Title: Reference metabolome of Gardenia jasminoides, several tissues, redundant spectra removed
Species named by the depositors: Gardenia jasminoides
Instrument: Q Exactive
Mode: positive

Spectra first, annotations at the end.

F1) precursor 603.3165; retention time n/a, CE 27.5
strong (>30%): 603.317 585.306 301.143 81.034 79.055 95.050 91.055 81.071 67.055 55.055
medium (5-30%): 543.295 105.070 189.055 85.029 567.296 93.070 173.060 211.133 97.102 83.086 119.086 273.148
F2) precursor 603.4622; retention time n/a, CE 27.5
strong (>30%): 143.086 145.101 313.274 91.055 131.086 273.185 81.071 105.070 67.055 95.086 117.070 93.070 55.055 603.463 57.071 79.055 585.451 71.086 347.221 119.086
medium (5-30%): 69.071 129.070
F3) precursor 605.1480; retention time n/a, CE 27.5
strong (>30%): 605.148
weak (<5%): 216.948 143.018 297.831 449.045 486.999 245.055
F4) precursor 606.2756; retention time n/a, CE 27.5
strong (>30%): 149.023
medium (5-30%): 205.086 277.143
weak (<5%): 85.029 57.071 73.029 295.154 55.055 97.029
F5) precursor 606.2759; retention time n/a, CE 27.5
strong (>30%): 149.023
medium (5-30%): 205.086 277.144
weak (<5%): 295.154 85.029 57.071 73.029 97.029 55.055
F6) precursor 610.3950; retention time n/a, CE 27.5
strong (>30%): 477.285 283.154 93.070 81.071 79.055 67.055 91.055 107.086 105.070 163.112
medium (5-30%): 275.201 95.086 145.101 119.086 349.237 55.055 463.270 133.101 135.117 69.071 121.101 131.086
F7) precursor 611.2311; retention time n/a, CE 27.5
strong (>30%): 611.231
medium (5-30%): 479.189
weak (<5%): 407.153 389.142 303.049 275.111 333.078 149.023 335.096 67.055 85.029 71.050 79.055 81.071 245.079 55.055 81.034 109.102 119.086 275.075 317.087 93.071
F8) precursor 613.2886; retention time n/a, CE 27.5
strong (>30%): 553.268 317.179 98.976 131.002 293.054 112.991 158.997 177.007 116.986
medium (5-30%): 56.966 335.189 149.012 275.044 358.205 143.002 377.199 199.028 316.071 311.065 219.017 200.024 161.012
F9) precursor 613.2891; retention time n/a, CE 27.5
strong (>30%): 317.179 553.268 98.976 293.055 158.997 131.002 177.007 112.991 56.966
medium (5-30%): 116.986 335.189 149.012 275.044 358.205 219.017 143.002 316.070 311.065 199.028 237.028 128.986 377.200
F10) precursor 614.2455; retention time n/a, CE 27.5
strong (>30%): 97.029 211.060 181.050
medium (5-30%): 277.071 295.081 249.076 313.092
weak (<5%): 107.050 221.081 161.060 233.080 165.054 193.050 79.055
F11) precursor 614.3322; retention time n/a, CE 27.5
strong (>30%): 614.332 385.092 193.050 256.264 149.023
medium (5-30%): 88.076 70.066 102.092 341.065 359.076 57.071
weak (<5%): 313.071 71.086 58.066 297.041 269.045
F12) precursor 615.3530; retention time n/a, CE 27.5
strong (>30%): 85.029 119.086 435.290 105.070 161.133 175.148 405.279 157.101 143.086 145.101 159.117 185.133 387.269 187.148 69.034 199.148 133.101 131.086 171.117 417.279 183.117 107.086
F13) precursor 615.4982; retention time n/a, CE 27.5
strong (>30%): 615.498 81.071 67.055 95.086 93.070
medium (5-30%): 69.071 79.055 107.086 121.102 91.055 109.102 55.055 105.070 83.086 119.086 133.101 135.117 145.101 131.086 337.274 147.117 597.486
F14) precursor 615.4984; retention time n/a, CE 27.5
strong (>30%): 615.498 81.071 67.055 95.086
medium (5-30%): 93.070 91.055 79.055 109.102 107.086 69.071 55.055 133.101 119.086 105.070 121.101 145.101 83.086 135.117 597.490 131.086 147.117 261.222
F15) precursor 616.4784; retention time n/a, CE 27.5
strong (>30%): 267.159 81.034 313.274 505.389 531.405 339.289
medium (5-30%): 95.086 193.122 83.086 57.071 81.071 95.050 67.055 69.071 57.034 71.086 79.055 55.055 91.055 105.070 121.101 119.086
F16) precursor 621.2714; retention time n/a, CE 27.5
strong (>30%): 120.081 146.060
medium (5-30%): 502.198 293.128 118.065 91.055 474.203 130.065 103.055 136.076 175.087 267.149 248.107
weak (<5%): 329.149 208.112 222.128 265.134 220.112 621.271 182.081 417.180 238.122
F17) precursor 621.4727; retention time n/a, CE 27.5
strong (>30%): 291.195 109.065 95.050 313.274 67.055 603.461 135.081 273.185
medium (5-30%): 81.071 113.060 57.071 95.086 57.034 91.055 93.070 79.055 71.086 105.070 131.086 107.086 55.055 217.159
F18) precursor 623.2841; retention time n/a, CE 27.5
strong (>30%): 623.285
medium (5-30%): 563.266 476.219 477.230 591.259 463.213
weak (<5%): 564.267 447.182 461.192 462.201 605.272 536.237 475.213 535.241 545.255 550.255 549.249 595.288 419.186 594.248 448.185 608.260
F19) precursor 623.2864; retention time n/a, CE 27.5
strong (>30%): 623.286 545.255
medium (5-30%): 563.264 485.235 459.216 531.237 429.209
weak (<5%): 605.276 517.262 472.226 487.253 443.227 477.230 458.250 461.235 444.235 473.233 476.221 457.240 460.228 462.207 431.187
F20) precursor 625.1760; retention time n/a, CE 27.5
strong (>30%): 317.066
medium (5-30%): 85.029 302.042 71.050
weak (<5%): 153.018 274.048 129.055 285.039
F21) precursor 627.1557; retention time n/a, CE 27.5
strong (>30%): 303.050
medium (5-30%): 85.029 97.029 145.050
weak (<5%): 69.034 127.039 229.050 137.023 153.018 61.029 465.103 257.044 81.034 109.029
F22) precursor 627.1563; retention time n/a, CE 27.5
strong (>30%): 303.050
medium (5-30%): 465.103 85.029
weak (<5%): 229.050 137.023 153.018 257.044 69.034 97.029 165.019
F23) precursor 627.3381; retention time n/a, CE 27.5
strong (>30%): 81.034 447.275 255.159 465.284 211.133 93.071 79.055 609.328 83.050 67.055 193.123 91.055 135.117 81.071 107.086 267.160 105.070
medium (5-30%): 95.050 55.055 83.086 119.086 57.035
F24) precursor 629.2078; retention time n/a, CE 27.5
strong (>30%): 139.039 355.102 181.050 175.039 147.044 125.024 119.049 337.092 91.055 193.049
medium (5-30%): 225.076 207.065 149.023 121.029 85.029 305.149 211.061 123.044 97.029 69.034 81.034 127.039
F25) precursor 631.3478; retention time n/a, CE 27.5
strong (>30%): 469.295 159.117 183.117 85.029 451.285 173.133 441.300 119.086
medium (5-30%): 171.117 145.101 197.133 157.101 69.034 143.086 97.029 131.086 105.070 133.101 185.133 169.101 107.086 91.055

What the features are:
F1 (603.3165): Ion formula probably C33H47O10+.
F2 (603.4622): Likely formula C37H66O8 ([M+H-2H2O]+, ion C37H63O6+).
F3 (605.1480): No confident match or formula.
F4 (606.2756): Likely formula C27H40O14 ([M+NH4]+, ion C27H44NO14+).
F5 (606.2759): Likely formula C27H40O14 ([M+NH4]+, ion C27H44NO14+).
F6 (610.3950): Likely formula C33H52O9 ([M+NH4]+, ion C33H56NO9+).
F7 (611.2311): Likely formula C27H40O14 ([M+Na]+, ion C27H40NaO14+).
F8 (613.2886): No annotation.
F9 (613.2891): No annotation.
F10 (614.2455): Likely formula C28H36O14 ([M+NH4]+, ion C28H40NO14+). Likely class: Tannins.
Ranked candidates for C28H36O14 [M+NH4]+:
COc1cc(C(=O)OCC2(O)COC(OC3C(OCCc4ccccc4)OC(CO)C(O)C3O)C2O)cc(OC)c1O 30%
COc1cc(C(=O)OCC2(O)COC(OCC3OC(OCCc4ccccc4)C(O)C(O)C3O)C2O)cc(OC)c1O (in silico) 8%
none of these 62%
F11 (614.3322): Formula only (level 4): ion C34H48NO9+; adduct uncertain.
F12 (615.3530): The ion is C35H51O9+.
F13 (615.4982): Likely formula C39H66O5 ([M+H]+, ion C39H67O5+). Likely class: Glycerolipids.
F14 (615.4984): Peaks explained: 81.071 C6H9+, 67.055 C5H7+. Likely formula C39H66O5 ([M+H]+, ion C39H67O5+). Likely class: Glycerolipids.
F15 (616.4784): Assigned ions: 505.389 C31H53O5+, 313.274 C19H37O3+, 267.159 C15H23O4+, 81.034 C5H5O+. Likely formula C34H62O8 ([M+NH4]+, ion C34H66NO8+).
F16 (621.2714): Fragment formulas: 502.198 C28H28N3O6+, 293.128 C18H17N2O2+, 146.060 C9H8NO+, 120.081 C8H10N+. Likely formula C36H36N4O6 ([M+H]+, ion C36H37N4O6+). Likely class: Carboxylic acids and derivatives.
Ranked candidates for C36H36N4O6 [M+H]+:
NC(Cc1ccccc1)C(=O)NC1C(=O)NC(Cc2ccccc2)C(=O)NC(C(=O)O)Cc2ccc(cc2)OC1c1ccccc1 (in silico) 14%
none of these 86%
F17 (621.4727): The ion is C37H65O7+.
F18 (623.2841): No confident match or formula.
F19 (623.2864): Fragments: 545.255 C34H33N4O3+, 485.235 C32H29N4O+, 429.209 C29H25N4+. Likely formula C36H38N4O6 ([M+H]+, ion C36H39N4O6+). Likely class: Tetrapyrroles and derivatives.
Ranked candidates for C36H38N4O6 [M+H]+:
C=Cc1c(C)c2cc3nc(cc4nc(cc5[nH]c(cc1[nH]2)c(C)c5CCC(=O)O)C(CCC(=O)O)=C4C)C(C)=C3C(C)OC(C)=O 10%
C=Cc1c(C)c2cc3nc(cc4nc(cc5[nH]c(cc1[nH]2)c(C)c5C(C)OC(C)=O)C(C)=C4CCC(=O)O)C(CCC(=O)O)=C3C 5%
none of these 85%
F20 (625.1760): The ion is C28H33O16+. Likely class: Flavonoids.
F21 (627.1557): Putatively Quercetin 3-O-sophoroside (C27H30O17, [M+H]+): O=c1c(OC2OC(CO)C(O)C(O)C2OC2OC(CO)C(O)C(O)C2O)c(-c2ccc(O)c(O)c2)oc2cc(O)cc(O)c12 The spectrum does not separate it from Quercetin 3-gentiobioside (O=c1c(OC2OC(COC3OC(CO)C(O)C(O)C3O)C(O)C(O)C2O)c(-c2ccc(O)c(O)c2)oc2cc(O)cc(O)c12). Belongs to Phenylpropanoids and polyketides / Flavonoids.
F22 (627.1563): Quercetin 3-O-sophoroside, O=c1c(OC2OC(CO)C(O)C(O)C2OC2OC(CO)C(O)C(O)C2O)c(-c2ccc(O)c(O)c2)oc2cc(O)cc(O)c12 or a close isomer (C27H30O17, [M+H]+). Likely class: Flavonoids.
Ranked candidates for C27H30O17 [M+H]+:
q-Gal-glu, O=c1c(OC2OC(CO)C(O)C(O)C2O)c(-c2ccc(O)c(O)c2)oc2cc(OC3OC(CO)C(O)C(O)C3O)cc(O)c12 24%
Quercetin 3-gentiobioside, O=c1c(OC2OC(COC3OC(CO)C(O)C(O)C3O)C(O)C(O)C2O)c(-c2ccc(O)c(O)c2)oc2cc(O)cc(O)c12 7%
Quercetin 3-O-sophoroside, O=c1c(OC2OC(CO)C(O)C(O)C2OC2OC(CO)C(O)C(O)C2O)c(-c2ccc(O)c(O)c2)oc2cc(O)cc(O)c12 7%
Quercetin-3,4'-O-di-beta-glucoside, O=c1c(OC2OC(CO)C(O)C(O)C2O)c(-c2ccc(OC3OC(CO)C(O)C(O)C3O)c(O)c2)oc2cc(O)cc(O)c12 4%
Quercetin 3-beta-laminaribioside, O=c1c(OC2OC(CO)C(O)C(OC3OC(CO)C(O)C(O)C3O)C2O)c(-c2ccc(O)c(O)c2)oc2cc(O)cc(O)c12 4%
none of these 54%
F23 (627.3381): The ion is C32H51O12+.
F24 (629.2078): Likely formula C28H36O16 ([M+H]+, ion C28H37O16+).
F25 (631.3478): The ion is C35H51O10+.
